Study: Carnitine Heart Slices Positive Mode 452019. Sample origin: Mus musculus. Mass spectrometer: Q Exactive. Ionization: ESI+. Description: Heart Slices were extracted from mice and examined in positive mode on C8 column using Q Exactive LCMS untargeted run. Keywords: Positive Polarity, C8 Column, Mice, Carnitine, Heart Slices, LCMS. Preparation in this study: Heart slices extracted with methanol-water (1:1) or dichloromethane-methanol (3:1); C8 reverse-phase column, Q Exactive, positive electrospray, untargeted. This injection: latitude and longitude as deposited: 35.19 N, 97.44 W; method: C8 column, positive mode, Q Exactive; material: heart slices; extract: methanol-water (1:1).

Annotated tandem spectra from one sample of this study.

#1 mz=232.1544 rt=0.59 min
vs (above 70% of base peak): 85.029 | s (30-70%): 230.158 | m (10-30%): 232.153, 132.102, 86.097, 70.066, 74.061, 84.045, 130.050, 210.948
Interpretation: [M+H]+ of CAR 4:0, C11H21NO4 (rule-based lipid annotation).
Assigned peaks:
- 232.153 C11H22NO4+ precursor
- 132.102 C6H14NO2+ (C5H8O2 lost)
- 130.050 C5H8NO3+ (C6H14O lost)
- 86.097 C5H12N+ (C6H10O4 lost)
- 85.029 C4H5O2+ (C7H17NO2 lost)
- 84.045 C4H6NO+ (C7H16O3 lost)
- 74.061 C3H8NO+ (C8H14O3 lost)
- 70.066 C4H8N+ (C7H14O4 lost)

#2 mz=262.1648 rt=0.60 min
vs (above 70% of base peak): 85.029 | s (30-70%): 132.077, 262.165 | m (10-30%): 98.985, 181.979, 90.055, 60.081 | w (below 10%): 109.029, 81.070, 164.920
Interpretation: [M+H]+ of CAR 5:0;O, C12H23NO5 (rule-based lipid annotation).
Assigned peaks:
- 262.165 C12H24NO5+ precursor
- 109.029 C6H5O2+ (C6H19NO3 lost)
- 90.055 C3H8NO2+ (C9H16O3 lost)
- 85.029 C4H5O2+ (C8H19NO3 lost)
- 81.070 C6H9+ (C6H15NO5 lost)
- 60.081 C3H10N+

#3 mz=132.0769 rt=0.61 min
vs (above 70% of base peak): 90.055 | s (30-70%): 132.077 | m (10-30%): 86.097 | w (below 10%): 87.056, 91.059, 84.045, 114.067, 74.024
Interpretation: Ion formula C4H10N3O2+; adduct and structure open. Likely class: Carboxylic acids and derivatives. May be an in-source fragment.
Assigned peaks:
- 132.077 C4H10N3O2+ precursor
- 90.055 C3H8NO2+ (CH2N2 lost)
- 87.056 C3H7N2O+ (CH3NO lost)

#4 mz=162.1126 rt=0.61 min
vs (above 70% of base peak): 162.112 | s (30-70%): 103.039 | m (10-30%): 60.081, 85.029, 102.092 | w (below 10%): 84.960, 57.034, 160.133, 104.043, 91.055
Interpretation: Putatively Carnitine (C7H15NO3, [M+H]+): C[N+](C)(C)CC(O)CC(=O)[O-]. (Organic nitrogen compounds > Organonitrogen compounds).
Assigned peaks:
- 162.112 C7H16NO3+ precursor
- 103.039 C4H7O3+ (C3H9N lost)
- 102.092 C5H12NO+ (C2H4O2 lost)
- 85.029 C4H5O2+ acylcarnitine marker
- 60.081 C3H10N+ protonated trimethylamine
- 57.034 C3H5O+ (C4H11NO2 lost)

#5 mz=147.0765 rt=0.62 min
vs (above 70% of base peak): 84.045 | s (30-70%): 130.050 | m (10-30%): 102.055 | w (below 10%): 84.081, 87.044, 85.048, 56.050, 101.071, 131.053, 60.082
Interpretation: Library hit: Glutamine; C5H10N2O3; [M+H]+; C(=N)(O)CCC(N)C(=O)O. (Carboxylic acids and derivatives).
Assigned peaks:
- 130.050 C5H8NO3+ (NH3 lost)
- 102.055 C4H8NO2+ (CH3NO lost)
- 101.071 C4H9N2O+ (CH2O2 lost)
- 84.045 C4H6NO+ (CH5NO2 lost)
- 56.050 C3H6N+ (C2H5NO3 lost)

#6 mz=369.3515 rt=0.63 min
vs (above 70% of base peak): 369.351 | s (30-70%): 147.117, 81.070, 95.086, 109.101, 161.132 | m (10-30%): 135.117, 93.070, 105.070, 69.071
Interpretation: Ion formula C27H45+; adduct and structure open. Likely class: Steroids and steroid derivatives.
Assigned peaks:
- 369.351 C27H45+ precursor
- 161.132 C12H17+
- 147.117 C11H15+
- 135.117 C10H15+
- 109.101 C8H13+
- 105.070 C8H9+
- 95.086 C7H11+
- 93.070 C7H9+
- 81.070 C6H9+
- 69.071 C5H9+

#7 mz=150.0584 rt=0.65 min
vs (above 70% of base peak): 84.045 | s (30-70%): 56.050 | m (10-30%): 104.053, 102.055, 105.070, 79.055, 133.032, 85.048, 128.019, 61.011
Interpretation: Ion formula C5H12NO2S+; adduct and structure open. Likely class: Carboxylic acids and derivatives.
Assigned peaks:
- 133.032 C5H9O2S+ (NH3 lost)
- 104.053 C4H10NS+ (CH2O2 lost)
- 102.055 C4H8NO2+ (CH4S lost)
- 84.045 C4H6NO+ (CH6OS lost)
- 61.011 C2H5S+ (C3H7NO2 lost)
- 56.050 C3H6N+ (C2H6O2S lost)

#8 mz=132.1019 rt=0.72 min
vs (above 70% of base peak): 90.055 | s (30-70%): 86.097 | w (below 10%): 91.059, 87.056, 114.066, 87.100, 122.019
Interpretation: Ion C6H14NO2+, likely [M+H]+ of C6H13NO2; structure open. Likely class: Carboxylic acids and derivatives.
Structure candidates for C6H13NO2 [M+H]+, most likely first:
- 6% 2-(propan-2-ylamino)propanoic acid, CC(C)NC(C)C(=O)O
- 5% Leucine, CC(C)CC(N)C(=O)O
- 89% none of these
Assigned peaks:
- 90.055 C3H8NO2+ (C3H6 lost)
- 86.097 C5H12N+ (CH2O2 lost)

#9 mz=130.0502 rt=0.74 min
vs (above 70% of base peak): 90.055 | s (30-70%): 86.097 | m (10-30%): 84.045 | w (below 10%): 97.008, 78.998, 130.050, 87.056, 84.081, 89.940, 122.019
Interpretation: Ion formula C5H8NO3+; adduct and structure open.
Structure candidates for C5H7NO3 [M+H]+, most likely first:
- 13% Pyroglutamic acid, O=C1CCC(C(=O)O)N1
- 87% none of these
Assigned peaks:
- 130.050 C5H8NO3+ precursor
- 84.045 C4H6NO+ (CH2O2 lost)

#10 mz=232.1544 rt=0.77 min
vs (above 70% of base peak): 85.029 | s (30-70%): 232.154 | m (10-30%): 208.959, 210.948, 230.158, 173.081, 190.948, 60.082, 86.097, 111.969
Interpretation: CAR 4:0, C11H21NO4, [M+H]+; acylcarnitine by its class-specific fragments.
Assigned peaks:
- 232.154 C11H22NO4+ precursor
- 173.081 C8H13O4+ (C3H9N lost)
- 86.097 C5H12N+ (C6H10O4 lost)
- 85.029 C4H5O2+ (C7H17NO2 lost)
- 60.082 C3H10N+ (C8H12O4 lost)

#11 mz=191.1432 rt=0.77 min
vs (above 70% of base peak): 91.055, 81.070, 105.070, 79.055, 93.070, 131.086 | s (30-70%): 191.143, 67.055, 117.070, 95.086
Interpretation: Precursor ion composition C13H19O+; no structure assigned.
Assigned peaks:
- 191.143 C13H19O+ precursor
- 131.086 C10H11+ (C3H8O lost)
- 117.070 C9H9+ (C4H10O lost)
- 105.070 C8H9+ (C5H10O lost)
- 95.086 C7H11+ (C6H8O lost)
- 93.070 C7H9+ (C6H10O lost)
- 91.055 C7H7+ (C6H12O lost)
- 81.070 C6H9+ (C7H10O lost)
- 79.055 C6H7+ (C7H12O lost)
- 67.055 C5H7+ (C8H12O lost)

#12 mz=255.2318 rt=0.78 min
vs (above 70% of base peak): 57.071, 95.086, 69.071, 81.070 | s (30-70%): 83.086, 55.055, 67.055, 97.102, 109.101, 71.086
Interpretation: Ion formula C16H31O2+; adduct and structure open. Likely class: Fatty Acyls.
Assigned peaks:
- 109.101 C8H13+ (C8H18O2 lost)
- 97.102 C7H13+ (C9H18O2 lost)
- 95.086 C7H11+ (C9H20O2 lost)
- 83.086 C6H11+ (C10H20O2 lost)
- 81.070 C6H9+ (C10H22O2 lost)
- 71.086 C5H11+ (C11H20O2 lost)
- 69.071 C5H9+ (C11H22O2 lost)
- 67.055 C5H7+ (C11H24O2 lost)
- 57.071 C4H9+ (C12H22O2 lost)
- 55.055 C4H7+

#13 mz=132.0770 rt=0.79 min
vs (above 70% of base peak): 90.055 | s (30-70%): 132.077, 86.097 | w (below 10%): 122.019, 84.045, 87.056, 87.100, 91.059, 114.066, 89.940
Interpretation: Ion formula C4H10N3O2+; adduct and structure open. Likely class: Carboxylic acids and derivatives. May be an in-source fragment.
Assigned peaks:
- 132.077 C4H10N3O2+ precursor
- 90.055 C3H8NO2+ (CH2N2 lost)

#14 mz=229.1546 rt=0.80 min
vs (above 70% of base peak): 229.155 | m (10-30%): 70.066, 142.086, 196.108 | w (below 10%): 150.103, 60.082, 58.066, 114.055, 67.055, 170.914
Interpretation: Ion formula C11H21N2O3+; adduct and structure open.
Structure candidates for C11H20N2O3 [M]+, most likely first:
- 30% Tmap, CC(C(=O)N1CCCC1C(=O)[O-])[N+](C)(C)C
- 70% none of these
Assigned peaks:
- 229.155 C11H21N2O3+ precursor
- 142.086 C7H12NO2+ (C4H9NO lost)
- 114.055 C5H8NO2+ (C6H13NO lost)
- 70.066 C4H8N+ (C7H13NO3 lost)
- 67.055 C5H7+ (C6H14N2O3 lost)
- 60.082 C3H10N+ (C8H11NO3 lost)
- 58.066 C3H8N+ (C8H13NO3 lost)

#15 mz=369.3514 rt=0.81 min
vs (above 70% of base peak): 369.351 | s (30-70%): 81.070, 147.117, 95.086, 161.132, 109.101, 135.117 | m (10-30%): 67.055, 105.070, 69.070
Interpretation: Ion formula C27H45+; adduct and structure open. Likely class: Steroids and steroid derivatives.
Assigned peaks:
- 369.351 C27H45+ precursor
- 161.132 C12H17+
- 147.117 C11H15+
- 135.117 C10H15+
- 109.101 C8H13+
- 105.070 C8H9+
- 95.086 C7H11+
- 81.070 C6H9+
- 69.070 C5H9+
- 67.055 C5H7+

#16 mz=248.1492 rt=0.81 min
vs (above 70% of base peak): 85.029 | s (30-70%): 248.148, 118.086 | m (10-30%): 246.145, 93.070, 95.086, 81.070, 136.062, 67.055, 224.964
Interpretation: Lipid: CAR 4:0;O (C11H21NO5, [M+H]+). Only the carbons, unsaturation and extra oxygens of the chain are known.
Assigned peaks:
- 136.062 C4H10NO4+ (C7H12O lost)
- 118.086 C5H12NO2+ (C6H10O3 lost)
- 95.086 C7H11+ (C4H11NO5 lost)
- 93.070 C7H9+ (C4H13NO5 lost)
- 85.029 C4H5O2+ (C7H17NO3 lost)
- 81.070 C6H9+ (C5H13NO5 lost)
- 67.055 C5H7+ (C6H15NO5 lost)

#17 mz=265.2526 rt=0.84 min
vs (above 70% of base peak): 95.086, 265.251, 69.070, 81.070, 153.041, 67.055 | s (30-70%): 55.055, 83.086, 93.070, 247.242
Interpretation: Not annotated.

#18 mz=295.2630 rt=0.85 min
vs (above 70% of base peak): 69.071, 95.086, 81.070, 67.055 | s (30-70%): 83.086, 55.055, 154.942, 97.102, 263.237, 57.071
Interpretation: Ion formula C19H35O2+; adduct and structure open. Likely class: Fatty Acyls.
Assigned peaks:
- 263.237 C18H31O+ (CH4O lost)
- 97.102 C7H13+ (C12H22O2 lost)
- 95.086 C7H11+
- 83.086 C6H11+
- 81.070 C6H9+
- 69.071 C5H9+
- 67.055 C5H7+
- 57.071 C4H9+
- 55.055 C4H7+

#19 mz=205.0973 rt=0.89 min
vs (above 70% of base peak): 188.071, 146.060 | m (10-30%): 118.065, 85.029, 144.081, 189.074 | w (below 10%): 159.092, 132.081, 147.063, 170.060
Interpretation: C11H12N2O2, seen as [M+H]+. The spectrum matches Tryptophan, c12ccccc1c(CC(N)C(=O)O)c[nH]2 (MSI level 2). The isomer O=C(O)CNCc1c[nH]c2ccccc12 fits about as well. Class: Organoheterocyclic compounds / Indoles and derivatives.
Assigned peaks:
- 188.071 C11H10NO2+ (NH3 lost)
- 170.060 C11H8NO+ (H2O + NH3 lost)
- 159.092 C10H11N2+ (CH2O2 lost)
- 146.060 C9H8NO+ (C2H5NO lost)
- 144.081 C10H10N+ (CH3NO2 lost)
- 132.081 C9H10N+ (C2H3NO2 lost)
- 118.065 C8H8N+ (C3H5NO2 lost)

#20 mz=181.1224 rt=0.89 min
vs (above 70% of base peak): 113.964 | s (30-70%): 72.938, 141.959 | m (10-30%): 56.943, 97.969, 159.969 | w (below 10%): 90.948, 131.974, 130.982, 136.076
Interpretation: Unknown.

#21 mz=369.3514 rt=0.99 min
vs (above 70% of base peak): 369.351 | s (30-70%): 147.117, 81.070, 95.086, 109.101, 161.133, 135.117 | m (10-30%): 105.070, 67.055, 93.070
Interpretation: Ion formula C27H45+; adduct and structure open. Likely class: Steroids and steroid derivatives.
Assigned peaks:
- 369.351 C27H45+ precursor
- 161.133 C12H17+
- 147.117 C11H15+
- 135.117 C10H15+
- 109.101 C8H13+
- 105.070 C8H9+
- 95.086 C7H11+
- 93.070 C7H9+
- 81.070 C6H9+
- 67.055 C5H7+

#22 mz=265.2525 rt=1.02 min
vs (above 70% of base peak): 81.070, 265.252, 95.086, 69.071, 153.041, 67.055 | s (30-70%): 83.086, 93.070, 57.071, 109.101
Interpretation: Ion formula C18H33O+; adduct and structure open. Likely class: Fatty Acyls.
Assigned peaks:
- 265.252 C18H33O+ precursor
- 109.101 C8H13+ (C10H20O lost)
- 95.086 C7H11+ (C11H22O lost)
- 93.070 C7H9+ (C11H24O lost)
- 83.086 C6H11+ (C12H22O lost)
- 81.070 C6H9+ (C12H24O lost)
- 69.071 C5H9+ (C13H24O lost)
- 67.055 C5H7+ (C13H26O lost)
- 57.071 C4H9+

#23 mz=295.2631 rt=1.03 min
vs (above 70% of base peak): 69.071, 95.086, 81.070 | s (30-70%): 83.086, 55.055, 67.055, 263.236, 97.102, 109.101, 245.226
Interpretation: Ion formula C19H35O2+; adduct and structure open. Likely class: Fatty Acyls.
Assigned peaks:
- 263.236 C18H31O+ (CH4O lost)
- 245.226 C18H29+ (CH6O2 lost)
- 109.101 C8H13+ (C11H22O2 lost)
- 97.102 C7H13+ (C12H22O2 lost)
- 95.086 C7H11+
- 83.086 C6H11+
- 81.070 C6H9+
- 69.071 C5H9+
- 67.055 C5H7+
- 55.055 C4H7+

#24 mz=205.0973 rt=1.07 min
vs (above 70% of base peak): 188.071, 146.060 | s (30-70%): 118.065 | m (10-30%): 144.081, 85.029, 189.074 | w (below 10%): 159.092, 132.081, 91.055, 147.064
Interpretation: Tentative: Tryptophan (C11H12N2O2, [M+H]+), NC(Cc1c[nH]c2ccccc12)C(=O)O, or a close isomer. Alternative with the same formula: O=C(O)CNCc1c[nH]c2ccccc12. (Organoheterocyclic compounds > Indoles and derivatives).
Assigned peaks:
- 188.071 C11H10NO2+ (NH3 lost)
- 159.092 C10H11N2+ (CH2O2 lost)
- 146.060 C9H8NO+ (C2H5NO lost)
- 144.081 C10H10N+ (CH3NO2 lost)
- 132.081 C9H10N+ (C2H3NO2 lost)
- 118.065 C8H8N+ (C3H5NO2 lost)
- 91.055 C7H7+ (C4H6N2O2 lost)

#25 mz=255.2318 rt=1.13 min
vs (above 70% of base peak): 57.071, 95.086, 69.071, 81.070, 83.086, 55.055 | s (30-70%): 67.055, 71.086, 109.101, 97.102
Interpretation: Ion formula C16H31O2+; adduct and structure open. Likely class: Fatty Acyls.
Assigned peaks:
- 109.101 C8H13+ (C8H18O2 lost)
- 97.102 C7H13+ (C9H18O2 lost)
- 95.086 C7H11+ (C9H20O2 lost)
- 83.086 C6H11+ (C10H20O2 lost)
- 81.070 C6H9+ (C10H22O2 lost)
- 71.086 C5H11+ (C11H20O2 lost)
- 69.071 C5H9+ (C11H22O2 lost)
- 67.055 C5H7+ (C11H24O2 lost)
- 57.071 C4H9+ (C12H22O2 lost)
- 55.055 C4H7+

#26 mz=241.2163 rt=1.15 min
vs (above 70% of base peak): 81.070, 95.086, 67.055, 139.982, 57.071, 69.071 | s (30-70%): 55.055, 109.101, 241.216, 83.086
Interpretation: Ion formula C15H29O2+; adduct and structure open.
Assigned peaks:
- 241.216 C15H29O2+ precursor
- 109.101 C8H13+ (C7H16O2 lost)
- 95.086 C7H11+ (C8H18O2 lost)
- 83.086 C6H11+ (C9H18O2 lost)
- 81.070 C6H9+ (C9H20O2 lost)
- 69.071 C5H9+ (C10H20O2 lost)
- 67.055 C5H7+ (C10H22O2 lost)
- 57.071 C4H9+ (C11H20O2 lost)
- 55.055 C4H7+ (C11H22O2 lost)

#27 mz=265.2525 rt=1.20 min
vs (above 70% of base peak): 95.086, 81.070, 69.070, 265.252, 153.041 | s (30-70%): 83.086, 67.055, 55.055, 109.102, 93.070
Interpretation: Ion formula C18H33O+; adduct and structure open. Likely class: Fatty Acyls.
Assigned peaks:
- 265.252 C18H33O+ precursor
- 109.102 C8H13+ (C10H20O lost)
- 95.086 C7H11+ (C11H22O lost)
- 93.070 C7H9+ (C11H24O lost)
- 83.086 C6H11+ (C12H22O lost)
- 81.070 C6H9+ (C12H24O lost)
- 69.070 C5H9+ (C13H24O lost)
- 67.055 C5H7+ (C13H26O lost)
- 55.055 C4H7+

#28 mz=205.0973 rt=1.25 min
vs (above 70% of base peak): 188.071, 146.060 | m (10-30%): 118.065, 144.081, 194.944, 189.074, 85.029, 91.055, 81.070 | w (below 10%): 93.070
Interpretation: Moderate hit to Tryptophan, c1[nH]c2ccccc2c1CC(N)C(=O)O; C11H12N2O2 as [M+H]+. The formula is firmer than the structure. The spectrum does not separate it from O=C(O)CNCc1c[nH]c2ccccc12. Compound class: Indoles and derivatives.
Assigned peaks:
- 188.071 C11H10NO2+ (NH3 lost)
- 146.060 C9H8NO+ (C2H5NO lost)
- 144.081 C10H10N+ (CH3NO2 lost)
- 118.065 C8H8N+ (C3H5NO2 lost)
- 91.055 C7H7+ (C4H6N2O2 lost)

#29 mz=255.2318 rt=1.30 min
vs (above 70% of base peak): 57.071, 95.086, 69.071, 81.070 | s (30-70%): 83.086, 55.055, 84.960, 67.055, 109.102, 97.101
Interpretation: Ion formula C16H31O2+; adduct and structure open.
Assigned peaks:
- 109.102 C8H13+ (C8H18O2 lost)
- 97.101 C7H13+ (C9H18O2 lost)
- 95.086 C7H11+ (C9H20O2 lost)
- 83.086 C6H11+ (C10H20O2 lost)
- 81.070 C6H9+ (C10H22O2 lost)
- 69.071 C5H9+ (C11H22O2 lost)
- 67.055 C5H7+ (C11H24O2 lost)
- 57.071 C4H9+ (C12H22O2 lost)
- 55.055 C4H7+

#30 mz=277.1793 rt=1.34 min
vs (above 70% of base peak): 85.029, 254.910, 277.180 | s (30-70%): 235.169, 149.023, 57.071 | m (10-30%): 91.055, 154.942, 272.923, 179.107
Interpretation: Ion formula C17H25O3+; adduct and structure open.
Assigned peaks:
- 277.180 C17H25O3+ precursor
- 235.169 C15H23O2+ (C2H2O lost)
- 179.107 C11H15O2+ (C6H10O lost)
- 149.023 C8H5O3+ (C9H20 lost)
- 91.055 C7H7+ (C10H18O3 lost)
- 85.029 C4H5O2+ (C13H20O lost)
- 57.071 C4H9+

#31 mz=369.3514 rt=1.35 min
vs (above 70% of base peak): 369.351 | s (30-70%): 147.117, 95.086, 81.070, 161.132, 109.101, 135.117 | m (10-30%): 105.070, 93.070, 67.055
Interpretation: Ion formula C27H45+; adduct and structure open. Likely class: Steroids and steroid derivatives.
Assigned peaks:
- 369.351 C27H45+ precursor
- 161.132 C12H17+
- 147.117 C11H15+
- 135.117 C10H15+
- 109.101 C8H13+
- 105.070 C8H9+
- 95.086 C7H11+
- 93.070 C7H9+
- 81.070 C6H9+
- 67.055 C5H7+

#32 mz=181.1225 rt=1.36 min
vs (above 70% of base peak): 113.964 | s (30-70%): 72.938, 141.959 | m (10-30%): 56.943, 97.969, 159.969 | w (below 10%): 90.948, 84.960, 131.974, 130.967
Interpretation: Unassigned.

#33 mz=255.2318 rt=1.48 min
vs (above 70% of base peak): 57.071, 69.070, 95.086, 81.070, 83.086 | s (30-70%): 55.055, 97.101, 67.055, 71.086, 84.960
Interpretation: Ion formula C16H31O2+; adduct and structure open.
Assigned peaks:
- 97.101 C7H13+ (C9H18O2 lost)
- 95.086 C7H11+ (C9H20O2 lost)
- 83.086 C6H11+ (C10H20O2 lost)
- 81.070 C6H9+ (C10H22O2 lost)
- 71.086 C5H11+ (C11H20O2 lost)
- 69.070 C5H9+ (C11H22O2 lost)
- 67.055 C5H7+ (C11H24O2 lost)
- 57.071 C4H9+ (C12H22O2 lost)
- 55.055 C4H7+

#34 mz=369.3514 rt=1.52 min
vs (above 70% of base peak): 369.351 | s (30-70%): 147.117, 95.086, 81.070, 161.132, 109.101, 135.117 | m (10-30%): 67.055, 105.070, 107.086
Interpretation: Ion formula C27H45+; adduct and structure open. Likely class: Steroids and steroid derivatives.
Assigned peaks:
- 369.351 C27H45+ precursor
- 161.132 C12H17+
- 147.117 C11H15+
- 135.117 C10H15+
- 109.101 C8H13+
- 107.086 C8H11+
- 105.070 C8H9+
- 95.086 C7H11+
- 81.070 C6H9+
- 67.055 C5H7+

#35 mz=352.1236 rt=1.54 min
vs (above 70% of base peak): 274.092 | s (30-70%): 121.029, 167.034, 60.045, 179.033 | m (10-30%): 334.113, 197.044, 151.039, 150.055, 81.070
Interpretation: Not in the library, but it fragments like Aceneuramic acid (CC(=O)NC(C(O)CC(=O)C(=O)O)C(O)C(O)C(O)CO) offset by +42.0106 = +C2H2O. So [M+H]+ of C13H21NO10. Treat the relationship as a lead only.
Assigned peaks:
- 334.113 C13H20NO9+ (H2O lost)
- 274.092 C11H16NO7+ (C2H6O3 lost)
- 167.034 C8H7O4+ (C5H15NO6 lost)
- 151.039 C8H7O3+
- 150.055 C8H8NO2+
- 121.029 C7H5O2+
- 60.045 C2H6NO+

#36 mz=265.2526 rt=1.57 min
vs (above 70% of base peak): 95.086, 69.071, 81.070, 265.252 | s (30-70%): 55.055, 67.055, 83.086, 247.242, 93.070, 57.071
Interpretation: Ion formula C18H33O+; adduct and structure open. Likely class: Fatty Acyls.
Assigned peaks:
- 265.252 C18H33O+ precursor
- 247.242 C18H31+ (H2O lost)
- 95.086 C7H11+ (C11H22O lost)
- 93.070 C7H9+ (C11H24O lost)
- 83.086 C6H11+ (C12H22O lost)
- 81.070 C6H9+ (C12H24O lost)
- 69.071 C5H9+ (C13H24O lost)
- 67.055 C5H7+ (C13H26O lost)
- 57.071 C4H9+
- 55.055 C4H7+

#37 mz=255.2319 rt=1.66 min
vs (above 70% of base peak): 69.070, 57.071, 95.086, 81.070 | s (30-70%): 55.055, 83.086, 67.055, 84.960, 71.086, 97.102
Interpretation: Ion formula C16H31O2+; adduct and structure open.
Assigned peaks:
- 97.102 C7H13+ (C9H18O2 lost)
- 95.086 C7H11+ (C9H20O2 lost)
- 83.086 C6H11+ (C10H20O2 lost)
- 81.070 C6H9+ (C10H22O2 lost)
- 71.086 C5H11+ (C11H20O2 lost)
- 69.070 C5H9+ (C11H22O2 lost)
- 67.055 C5H7+ (C11H24O2 lost)
- 57.071 C4H9+ (C12H22O2 lost)
- 55.055 C4H7+

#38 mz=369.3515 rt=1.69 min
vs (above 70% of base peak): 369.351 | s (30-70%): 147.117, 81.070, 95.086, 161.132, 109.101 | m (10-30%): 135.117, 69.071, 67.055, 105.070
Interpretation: Ion formula C27H45+; adduct and structure open. Likely class: Steroids and steroid derivatives.
Assigned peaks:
- 369.351 C27H45+ precursor
- 161.132 C12H17+
- 147.117 C11H15+
- 135.117 C10H15+
- 109.101 C8H13+
- 105.070 C8H9+
- 95.086 C7H11+
- 81.070 C6H9+
- 69.071 C5H9+
- 67.055 C5H7+
